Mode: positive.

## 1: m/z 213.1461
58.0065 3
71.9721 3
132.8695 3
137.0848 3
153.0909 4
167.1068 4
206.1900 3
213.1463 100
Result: Unknown. It comes off at 1659 s.

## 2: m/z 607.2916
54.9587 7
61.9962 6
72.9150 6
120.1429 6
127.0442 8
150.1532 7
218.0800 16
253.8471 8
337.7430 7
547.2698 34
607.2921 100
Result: Not annotated. It comes off at 1658 s.

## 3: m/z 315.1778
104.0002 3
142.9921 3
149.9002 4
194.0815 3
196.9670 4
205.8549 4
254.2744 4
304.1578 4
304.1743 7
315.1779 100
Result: Not annotated. It comes off at 1660 s.

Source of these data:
Listed for the study as a whole: Synechococcus, environmental samples
Instrument: Q Exactive HF
Preparation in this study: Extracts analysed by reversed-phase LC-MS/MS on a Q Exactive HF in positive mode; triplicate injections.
Study design: Interlaboratory comparison of LC-MS/MS analysis of marine dissolved organic matter (DOM) and an algae extract. Samples include an algae extract, a marine DOM sample, and mixtures of the two at different ratios, with QC mix and water blanks.
Run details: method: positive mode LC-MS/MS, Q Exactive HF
Study: DOM Interlab-LCMS 2021 - Lab24
Tags: InterLab Study, DOM
